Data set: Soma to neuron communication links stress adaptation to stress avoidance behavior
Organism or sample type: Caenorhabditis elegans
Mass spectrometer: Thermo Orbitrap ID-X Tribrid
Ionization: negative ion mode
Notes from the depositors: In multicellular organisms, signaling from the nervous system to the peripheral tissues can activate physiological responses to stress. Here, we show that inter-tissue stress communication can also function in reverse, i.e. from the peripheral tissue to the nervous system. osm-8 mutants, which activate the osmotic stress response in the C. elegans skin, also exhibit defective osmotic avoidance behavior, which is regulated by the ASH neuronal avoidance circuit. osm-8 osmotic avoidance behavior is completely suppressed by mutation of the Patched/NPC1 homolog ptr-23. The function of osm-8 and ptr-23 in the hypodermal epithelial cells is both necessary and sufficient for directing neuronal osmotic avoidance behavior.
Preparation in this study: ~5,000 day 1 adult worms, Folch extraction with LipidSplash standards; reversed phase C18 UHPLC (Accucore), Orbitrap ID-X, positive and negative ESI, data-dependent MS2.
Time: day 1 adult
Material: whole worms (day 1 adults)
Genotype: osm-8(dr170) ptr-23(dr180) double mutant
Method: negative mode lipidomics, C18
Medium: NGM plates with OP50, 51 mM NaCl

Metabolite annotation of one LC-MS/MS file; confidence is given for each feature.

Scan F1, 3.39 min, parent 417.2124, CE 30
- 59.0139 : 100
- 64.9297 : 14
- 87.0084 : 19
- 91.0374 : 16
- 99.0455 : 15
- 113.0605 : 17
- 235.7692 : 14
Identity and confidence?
Composition C20H33O9-; not identified further.
Peak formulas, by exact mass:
- 113.0605: C6H9O2-
- 99.0455: C5H7O2-
- 87.0084: C3H3O3-
- 59.0139: C2H3O2-

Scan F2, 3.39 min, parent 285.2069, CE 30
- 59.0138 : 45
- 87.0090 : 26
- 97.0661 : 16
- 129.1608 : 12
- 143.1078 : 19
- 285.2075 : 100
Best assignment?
Composition C16H29O4-; not identified further.
Peak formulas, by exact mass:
- 285.2075: C16H29O4- precursor
- 143.1078: C8H15O2-
- 97.0661: C6H9O-
- 87.0090: C3H3O3-
- 59.0138: C2H3O2-

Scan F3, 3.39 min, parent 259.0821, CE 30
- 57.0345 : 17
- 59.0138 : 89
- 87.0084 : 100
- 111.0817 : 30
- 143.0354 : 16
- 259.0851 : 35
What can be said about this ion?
Composition C11H15O7-; not identified further.
Peak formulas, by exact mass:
- 259.0851: C11H15O7- precursor
- 143.0354: C6H7O4-
- 111.0817: C7H11O-
- 87.0084: C3H3O3-
- 59.0138: C2H3O2-
- 57.0345: C3H5O-

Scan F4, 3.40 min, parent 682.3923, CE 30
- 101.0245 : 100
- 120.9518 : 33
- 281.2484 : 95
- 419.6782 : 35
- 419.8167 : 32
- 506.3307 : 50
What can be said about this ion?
Unassigned.

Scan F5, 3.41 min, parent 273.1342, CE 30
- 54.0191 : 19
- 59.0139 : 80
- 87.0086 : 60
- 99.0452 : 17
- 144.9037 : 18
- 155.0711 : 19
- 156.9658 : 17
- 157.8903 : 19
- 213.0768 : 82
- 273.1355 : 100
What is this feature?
Composition C13H21O6-; not identified further.
Peak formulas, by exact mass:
- 273.1355: C13H21O6- precursor
- 213.0768: C10H13O5-
- 155.0711: C8H11O3-
- 99.0452: C5H7O2-
- 87.0086: C3H3O3-
- 59.0139: C2H3O2-

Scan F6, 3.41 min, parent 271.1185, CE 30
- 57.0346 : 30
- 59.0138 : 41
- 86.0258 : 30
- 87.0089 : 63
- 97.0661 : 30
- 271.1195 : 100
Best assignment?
Composition C13H19O6-; not identified further.
Peak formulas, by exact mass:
- 271.1195: C13H19O6- precursor
- 97.0661: C6H9O-
- 87.0089: C3H3O3-
- 59.0138: C2H3O2-
- 57.0346: C3H5O-

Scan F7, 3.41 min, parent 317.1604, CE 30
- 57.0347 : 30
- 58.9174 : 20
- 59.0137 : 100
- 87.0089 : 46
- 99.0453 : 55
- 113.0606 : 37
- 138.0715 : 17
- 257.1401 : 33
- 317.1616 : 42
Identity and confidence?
Composition C15H25O7-; not identified further.
Peak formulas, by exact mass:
- 317.1616: C15H25O7- precursor
- 257.1401: C13H21O5-
- 113.0606: C6H9O2-
- 99.0453: C5H7O2-
- 87.0089: C3H3O3-
- 59.0137: C2H3O2-
- 57.0347: C3H5O-

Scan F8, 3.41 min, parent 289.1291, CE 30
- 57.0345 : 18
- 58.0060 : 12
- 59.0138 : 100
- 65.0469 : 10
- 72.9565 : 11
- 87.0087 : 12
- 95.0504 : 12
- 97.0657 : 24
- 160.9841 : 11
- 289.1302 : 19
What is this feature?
Tentative composition C13H21O7-.
Peak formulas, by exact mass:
- 289.1302: C13H21O7- precursor
- 97.0657: C6H9O-
- 95.0504: C6H7O-
- 87.0087: C3H3O3-
- 59.0138: C2H3O2-
- 57.0345: C3H5O-

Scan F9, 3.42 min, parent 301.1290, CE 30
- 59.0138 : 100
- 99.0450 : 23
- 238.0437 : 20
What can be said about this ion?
Composition C14H21O7-; not identified further.
Peak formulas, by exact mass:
- 99.0450: C5H7O2-
- 59.0138: C2H3O2-

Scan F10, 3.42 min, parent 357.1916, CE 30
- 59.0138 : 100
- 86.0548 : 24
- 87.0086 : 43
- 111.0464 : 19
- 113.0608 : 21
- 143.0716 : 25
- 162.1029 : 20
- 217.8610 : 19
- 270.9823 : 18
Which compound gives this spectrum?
Composition C18H29O7-; not identified further.
Peak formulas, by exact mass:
- 143.0716: C7H11O3-
- 113.0608: C6H9O2-
- 87.0086: C3H3O3-
- 59.0138: C2H3O2-

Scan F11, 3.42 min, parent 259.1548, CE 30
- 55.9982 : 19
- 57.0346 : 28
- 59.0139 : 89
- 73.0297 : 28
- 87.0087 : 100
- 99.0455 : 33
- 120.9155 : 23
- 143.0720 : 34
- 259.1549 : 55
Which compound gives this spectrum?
Composition C13H23O5-; not identified further.
Peak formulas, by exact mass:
- 259.1549: C13H23O5- precursor
- 143.0720: C7H11O3-
- 99.0455: C5H7O2-
- 87.0087: C3H3O3-
- 73.0297: C3H5O2-
- 59.0139: C2H3O2-
- 57.0346: C3H5O-

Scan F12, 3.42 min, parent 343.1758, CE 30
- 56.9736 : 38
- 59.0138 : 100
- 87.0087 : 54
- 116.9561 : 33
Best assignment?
Composition C17H27O7-; not identified further.
Peak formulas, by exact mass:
- 87.0087: C3H3O3-
- 59.0138: C2H3O2-
